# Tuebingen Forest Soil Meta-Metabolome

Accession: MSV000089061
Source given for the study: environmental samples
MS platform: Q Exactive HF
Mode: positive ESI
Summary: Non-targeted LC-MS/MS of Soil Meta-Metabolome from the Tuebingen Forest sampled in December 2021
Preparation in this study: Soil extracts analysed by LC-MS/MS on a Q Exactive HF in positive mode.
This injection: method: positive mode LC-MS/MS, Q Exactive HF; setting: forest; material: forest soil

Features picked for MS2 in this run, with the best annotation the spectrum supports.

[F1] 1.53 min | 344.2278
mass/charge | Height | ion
74.097 | 999 | 
89.060 | 528 | C4H9O2+
133.086 | 200 | C6H13O3+
144.102 | 92 | 
57.071 | 88 | C4H9+
154.123 | 82 | C9H16NO+
213.160 | 54 | 
87.045 | 53 | C4H7O2+
177.113 | 42 | C8H17O4+
196.134 | 40 | C11H18NO2+
123.117 | 38 | 
212.129 | 38 | 
224.270 | 35 | 
130.087 | 33 | 
81.071 | 32 | 
170.118 | 29 | 
75.100 | 29 | 
327.201 | 28 | 
128.071 | 28 | 
171.149 | 26 | 
60.045 | 20 | 
Identity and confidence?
Ion formula C14H34NO8+; adduct and structure open. Class: Organooxygen compounds. Estimated probability 1.00.

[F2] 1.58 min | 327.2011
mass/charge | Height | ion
89.060 | 999 | C4H9O2+
74.097 | 574 | 
133.086 | 274 | C6H13O3+
114.092 | 125 | 
156.102 | 68 | 
61.040 | 58 | 
73.066 | 58 | C4H9O+
56.050 | 56 | 
90.064 | 55 | 
98.985 | 54 | 
219.895 | 47 | 
96.081 | 44 | 
57.071 | 41 | C4H9+
177.113 | 37 | 
157.097 | 34 | 
73.029 | 32 | 
117.091 | 32 | 
246.133 | 32 | 
69.034 | 30 | 
134.090 | 27 | 
113.060 | 27 | 
87.044 | 21 | 
Identity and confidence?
C14H30O8, seen as [M+H]+; assigned to heptaethylene glycol, OCCOCCOCCOCCOCCOCCOCCO. Class: Organooxygen compounds. Estimated probability 0.92.
Ranked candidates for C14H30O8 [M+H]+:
- heptaethylene glycol, OCCOCCOCCOCCOCCOCCOCCO (92%)
- not listed (8%)

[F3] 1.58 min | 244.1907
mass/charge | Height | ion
74.097 | 999 | C4H12N+
57.071 | 123 | C4H9+
85.029 | 77 | C4H5O2+
224.927 | 51 | 
85.065 | 41 | C5H9O+
86.097 | 39 | 
75.100 | 38 | 
55.935 | 35 | 
56.965 | 34 | 
61.040 | 33 | 
149.096 | 33 | 
84.081 | 32 | 
109.065 | 32 | 
132.102 | 30 | 
95.086 | 30 | 
95.050 | 29 | 
81.071 | 29 | 
58.066 | 29 | 
116.966 | 28 | 
123.080 | 28 | 
55.055 | 27 | 
67.055 | 26 | 
Best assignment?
Ion formula C13H26NO3+; adduct and structure open. Estimated probability 0.99.

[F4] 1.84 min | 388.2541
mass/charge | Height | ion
89.060 | 999 | C4H9O2+
133.086 | 445 | C6H13O3+
74.097 | 390 | 
177.112 | 99 | 
90.064 | 57 | 
57.071 | 44 | C4H9+
87.044 | 38 | 
134.089 | 34 | 
149.023 | 33 | 
371.226 | 21 | 
What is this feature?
Ion formula C16H38NO9+; adduct and structure open. Class: Organooxygen compounds. Estimated probability 1.00.

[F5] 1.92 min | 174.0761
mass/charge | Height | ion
57.034 | 999 | C3H5O+
174.076 | 519 | C7H12NO4+ precursor
148.097 | 445 | 
146.081 | 437 | C6H12NO3+ (loss of CO)
104.071 | 246 | C4H10NO2+ (loss of C3H2O2)
128.071 | 246 | C6H10NO2+ (loss of CH2O2)
132.066 | 222 | C5H10NO3+ (loss of C2H2O)
158.081 | 202 | 
125.003 | 178 | 
149.012 | 174 | 
128.951 | 158 | 
132.081 | 145 | 
56.050 | 145 | C3H6N+
86.061 | 112 | C4H8NO+ (loss of C3H4O3)
106.992 | 111 | 
120.056 | 105 | 
146.961 | 97 | 
72.045 | 88 | C3H6NO+
151.937 | 85 | 
105.055 | 81 | C4H9O3+ (loss of C3H3NO)
131.085 | 74 | 
87.045 | 73 | C4H7O2+ (loss of C3H5NO2)
What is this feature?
Ion formula C7H12NO4+; adduct and structure open. Estimated probability 0.98.

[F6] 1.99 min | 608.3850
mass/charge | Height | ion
89.060 | 999 | C4H9O2+
133.086 | 397 | C6H13O3+
87.045 | 118 | C4H7O2+
177.112 | 68 | C8H17O4+
90.064 | 46 | 
134.089 | 31 | 
131.071 | 27 | 
What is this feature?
Level 3: C26H54O14 | [M+NH4]+ | HO-PEG13-OH or isomer | OCCOCCOCCOCCOCCOCCOCCOCCOCCOCCOCCOCCOCCO

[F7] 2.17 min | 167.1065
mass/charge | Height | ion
107.086 | 999 | C8H11+ (loss of C2H4O2)
97.102 | 772 | C7H13+ (loss of C3H2O2)
125.096 | 688 | C8H13O+ (loss of C2H2O)
83.086 | 647 | C6H11+ (loss of C4H4O2)
109.065 | 497 | C7H9O+ (loss of C3H6O)
55.055 | 436 | C4H7+
79.055 | 431 | C6H7+ (loss of C4H8O2)
121.101 | 426 | C9H13+ (loss of CH2O2)
93.070 | 397 | C7H9+ (loss of C3H6O2)
81.070 | 395 | C6H9+ (loss of C4H6O2)
124.112 | 325 | 
67.055 | 281 | C5H7+
84.960 | 250 | 
135.080 | 241 | C9H11O+ (loss of CH4O)
116.966 | 204 | 
142.122 | 182 | 
109.102 | 179 | C8H13+ (loss of C2H2O2)
123.081 | 167 | C8H11O+ (loss of C2H4O)
139.982 | 166 | 
57.071 | 157 | C4H9+
99.044 | 156 | C5H7O2+ (loss of C5H8)
128.951 | 149 | 
What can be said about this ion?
Ion formula C10H15O2+; adduct and structure open. Estimated probability 0.99.

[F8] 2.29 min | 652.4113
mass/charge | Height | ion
89.060 | 999 | C4H9O2+
133.086 | 408 | C6H13O3+
87.045 | 135 | C4H7O2+
177.112 | 76 | C8H17O4+
90.064 | 41 | 
131.070 | 28 | C6H11O3+
134.089 | 28 | 
73.065 | 24 | C4H9O+
Identity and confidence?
[M+NH4]+ of C28H58O15. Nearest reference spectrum HO-PEG14-OH, OCCOCCOCCOCCOCCOCCOCCOCCOCCOCCOCCOCCOCCOCCO; the fit is partial, so an isomer is as likely.

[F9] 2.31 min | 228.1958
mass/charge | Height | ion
112.112 | 999 | C7H14N+
170.154 | 754 | C10H20NO+ (loss of C3H6O)
228.196 | 430 | C13H26NO2+ precursor
93.070 | 335 | C7H9+
133.102 | 268 | C10H13+ (loss of C3H13NO2)
71.086 | 257 | C5H11+
97.065 | 227 | C6H9O+
210.186 | 223 | C13H24NO+ (loss of H2O)
58.066 | 222 | C3H8N+
57.034 | 218 | C3H5O+
95.086 | 213 | C7H11+
99.081 | 190 | C6H11O+
151.112 | 185 | C10H15O+ (loss of C3H11NO)
81.070 | 168 | C6H9+
115.076 | 162 | C6H11O2+
123.117 | 137 | C9H15+
109.101 | 134 | C8H13+
69.070 | 131 | C5H9+
107.085 | 123 | C8H11+
67.055 | 111 | C5H7+
57.071 | 105 | C4H9+
83.086 | 102 | C6H11+
What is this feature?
Ion formula C13H26NO2+; adduct and structure open. Estimated probability 1.00.

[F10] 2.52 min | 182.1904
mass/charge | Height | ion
182.190 | 999 | C12H24N+ precursor
100.112 | 264 | C6H14N+ (loss of C6H10)
83.086 | 243 | C6H11+ (loss of C6H13N)
55.055 | 69 | C4H7+
101.116 | 18 | 
84.089 | 16 | 
113.964 | 8 | 
Which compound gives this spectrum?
Ion formula C12H24N+; adduct and structure open. Class: Organonitrogen compounds. Estimated probability 1.00.

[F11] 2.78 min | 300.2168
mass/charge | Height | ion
74.097 | 999 | C4H12N+
112.112 | 390 | C7H14N+
95.086 | 327 | C7H11+
109.102 | 263 | C8H13+
151.148 | 249 | C11H19+
300.217 | 243 | C16H30NO4+ precursor
57.071 | 178 | C4H9+
168.175 | 153 | C11H22N+
58.066 | 81 | C3H8N+
182.154 | 62 | C11H20NO+
81.071 | 48 | C6H9+
123.117 | 43 | C9H15+
75.100 | 42 | 
152.152 | 39 | 
224.164 | 30 | 
67.055 | 29 | 
99.044 | 27 | 
93.070 | 24 | 
199.180 | 24 | 
110.105 | 23 | 
96.089 | 22 | 
113.116 | 21 | 
What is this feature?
Ion formula C16H30NO4+; adduct and structure open. Estimated probability 0.97.

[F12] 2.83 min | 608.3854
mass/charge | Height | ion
89.060 | 999 | C4H9O2+
133.086 | 375 | C6H13O3+
87.045 | 125 | C4H7O2+
177.112 | 69 | C8H17O4+
90.064 | 49 | 
134.090 | 37 | 
73.065 | 24 | C4H9O+
131.071 | 23 | 
What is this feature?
[M+NH4]+ of C26H54O14. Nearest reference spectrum HO-PEG13-OH, OCCOCCOCCOCCOCCOCCOCCOCCOCCOCCOCCOCCOCCO; the fit is partial, so an isomer is as likely.

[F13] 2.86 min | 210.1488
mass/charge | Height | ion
154.123 | 999 | C9H16NO+ (loss of C3H4O)
93.070 | 257 | C7H9+
171.149 | 211 | 
133.101 | 109 | C10H13+ (loss of C2H7NO2)
109.101 | 98 | C8H13+
137.096 | 78 | C9H13O+ (loss of C3H7NO)
56.050 | 71 | C3H6N+
196.133 | 51 | C11H18NO2+ (loss of CH2)
91.055 | 47 | C7H7+
151.112 | 43 | C10H15O+ (loss of C2H5NO)
168.138 | 37 | 
67.055 | 37 | 
119.086 | 36 | 
69.070 | 32 | 
105.070 | 28 | 
110.097 | 27 | 
81.070 | 25 | 
136.112 | 25 | 
95.086 | 24 | 
107.086 | 24 | 
60.045 | 22 | 
Annotation?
Ion formula C12H20NO2+; adduct and structure open. Estimated probability 0.97.

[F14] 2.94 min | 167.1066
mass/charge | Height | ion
107.086 | 999 | C8H11+ (loss of C2H4O2)
121.101 | 515 | C9H13+ (loss of CH2O2)
84.960 | 464 | 
93.070 | 462 | C7H9+ (loss of C3H6O2)
81.070 | 419 | C6H9+ (loss of C4H6O2)
149.096 | 375 | C10H13O+ (loss of H2O)
109.101 | 359 | C8H13+ (loss of C2H2O2)
109.065 | 326 | C7H9O+ (loss of C3H6O)
123.117 | 284 | C9H15+ (loss of CO2)
79.055 | 240 | C6H7+ (loss of C4H8O2)
57.034 | 226 | C3H5O+
116.966 | 226 | 
123.081 | 220 | C8H11O+ (loss of C2H4O)
167.106 | 208 | C10H15O2+ precursor
125.096 | 206 | C8H13O+ (loss of C2H2O)
67.055 | 205 | C5H7+
95.086 | 198 | C7H11+ (loss of C3H4O2)
105.070 | 197 | C8H9+ (loss of C2H6O2)
139.982 | 192 | 
133.101 | 191 | 
71.050 | 179 | C4H7O+ (loss of C6H8O)
151.112 | 145 | 
What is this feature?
Ion formula C10H15O2+; adduct and structure open. Estimated probability 1.00.

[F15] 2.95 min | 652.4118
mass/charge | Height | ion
89.060 | 999 | C4H9O2+
133.086 | 385 | C6H13O3+
87.045 | 134 | C4H7O2+
177.112 | 79 | C8H17O4+
90.063 | 47 | 
134.089 | 38 | 
73.065 | 25 | C4H9O+
131.070 | 25 | C6H11O3+
Which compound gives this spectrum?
[M+NH4]+ of C28H58O15. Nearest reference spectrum HO-PEG14-OH, OCCOCCOCCOCCOCCOCCOCCOCCOCCOCCOCCOCCOCCOCCO; the fit is partial, so an isomer is as likely.

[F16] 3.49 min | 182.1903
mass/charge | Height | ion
182.190 | 999 | C12H24N+ precursor
100.112 | 233 | C6H14N+ (loss of C6H10)
83.086 | 209 | C6H11+ (loss of C6H13N)
113.964 | 94 | 
55.055 | 75 | C4H7+
120.045 | 45 | 
72.938 | 38 | 
81.070 | 33 | C6H9+
95.086 | 32 | C7H11+ (loss of C5H13N)
123.081 | 32 | 
131.974 | 31 | 
121.101 | 23 | 
107.086 | 23 | 
93.070 | 23 | C7H9+ (loss of C5H15N)
139.112 | 23 | 
159.969 | 22 | 
69.071 | 22 | C5H9+
71.050 | 21 | 
141.959 | 19 | 
92.050 | 18 | 
109.102 | 18 | C8H13+ (loss of C4H11N)
85.065 | 17 | 
What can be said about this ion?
Ion formula C12H24N+; adduct and structure open. Class: Organonitrogen compounds. Estimated probability 1.00.

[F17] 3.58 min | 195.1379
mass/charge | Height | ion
99.044 | 999 | C5H7O2+ (loss of C7H12)
95.086 | 871 | C7H11+
135.117 | 751 | C10H15+ (loss of C2H4O2)
71.050 | 685 | C4H7O+
93.070 | 620 | C7H9+
138.066 | 601 | 
81.070 | 517 | C6H9+
137.096 | 475 | C9H13O+ (loss of C3H6O)
107.086 | 448 | C8H11+ (loss of C4H8O2)
119.086 | 433 | C9H11+ (loss of C3H8O2)
95.050 | 421 | C6H7O+
121.101 | 407 | C9H13+ (loss of C3H6O2)
133.101 | 405 | C10H13+ (loss of C2H6O2)
79.055 | 394 | C6H7+
109.101 | 391 | C8H13+ (loss of C4H6O2)
97.065 | 351 | C6H9O+ (loss of C6H10O)
67.055 | 323 | C5H7+
69.071 | 302 | C5H9+
109.065 | 299 | C7H9O+ (loss of C5H10O)
91.055 | 272 | C7H7+
121.065 | 253 | C8H9O+ (loss of C4H10O)
177.128 | 237 | C12H17O+ (loss of H2O)
What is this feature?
Ion formula C12H19O2+; adduct and structure open. Estimated probability 1.00.

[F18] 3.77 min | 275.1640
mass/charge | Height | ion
275.164 | 999 | C17H23O3+ precursor
147.080 | 880 | C10H11O+
229.159 | 553 | C16H21O+ (loss of CH2O2)
107.049 | 543 | C7H7O+
109.101 | 345 | C8H13+
173.096 | 327 | C12H13O+
133.065 | 316 | C9H9O+
159.080 | 240 | C11H11O+
95.086 | 206 | C7H11+
121.065 | 185 | C8H9O+
97.065 | 175 | C6H9O+
149.060 | 170 | C9H9O2+
207.081 | 155 | 
217.842 | 148 | 
148.084 | 123 | 
69.071 | 117 | C5H9+
81.070 | 110 | C6H9+
161.096 | 107 | C11H13O+
109.065 | 107 | C7H9O+
83.086 | 94 | C6H11+
230.163 | 92 | 
253.054 | 85 | 
Identity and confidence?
C17H23O3+; most likely C17H22O3 as [M+H]+. No structure assigned. Class: Prenol lipids. Estimated probability 0.94.
Ranked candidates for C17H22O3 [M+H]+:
- Podocarpic acid, CC1(C(=O)O)CCCC2(C)c3cc(O)ccc3CCC12 (36%)
- 13-Hydroxy-8,11,13-podocarpatrien-18-oic acid, CC1(C(=O)O)CCCC2(C)c3ccc(O)cc3CCC12 (9%)
- CC12CCC(=O)C=C1CCC1C2=CCCC1(C)C(=O)O (7%)
- not listed (48%)

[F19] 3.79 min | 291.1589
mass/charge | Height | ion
175.112 | 999 | C12H15O+
291.159 | 869 | C17H23O4+ precursor
227.143 | 465 | C16H19O+ (loss of CH2O2 + H2O)
245.153 | 385 | C16H21O2+ (loss of CH2O2)
163.075 | 167 | C10H11O2+
189.091 | 156 | C12H13O2+
176.115 | 144 | 
199.148 | 140 | C15H19+ (loss of C2H4O4)
209.133 | 116 | C16H17+ (loss of CH6O4)
121.065 | 108 | C8H9O+
185.132 | 103 | C14H17+
109.102 | 103 | C8H13+
228.147 | 103 | 
97.065 | 100 | C6H9O+
217.159 | 91 | C15H21O+ (loss of C2H2O3)
74.097 | 90 | 
246.157 | 90 | 
137.060 | 88 | C8H9O2+
171.080 | 88 | C12H11O+
99.045 | 76 | C5H7O2+
147.117 | 75 | C11H15+
159.117 | 74 | C12H15+
What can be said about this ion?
C17H23O4+; most likely C17H22O4 as [M+H]+. No structure assigned. Estimated probability 0.94.

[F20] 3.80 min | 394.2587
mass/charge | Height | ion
394.259 | 999 | C22H36NO5+ precursor
149.096 | 284 | C10H13O+
74.097 | 276 | C4H12N+
271.205 | 225 | 
60.045 | 126 | C2H6NO+
299.200 | 107 | 
317.210 | 90 | 
253.195 | 89 | C19H25+
59.050 | 89 | C3H7O+
89.060 | 79 | 
147.117 | 69 | C11H15+
193.122 | 50 | C12H17O2+
189.127 | 47 | 
171.117 | 46 | C13H15+
243.211 | 45 | C18H27+
272.210 | 41 | 
145.101 | 41 | C11H13+
107.086 | 38 | C8H11+
121.101 | 37 | C9H13+
161.132 | 36 | C12H17+
109.101 | 35 | C8H13+
131.086 | 34 | C10H11+
Best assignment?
Ion formula C22H36NO5+; adduct and structure open. Class: Prenol lipids. Estimated probability 1.00.
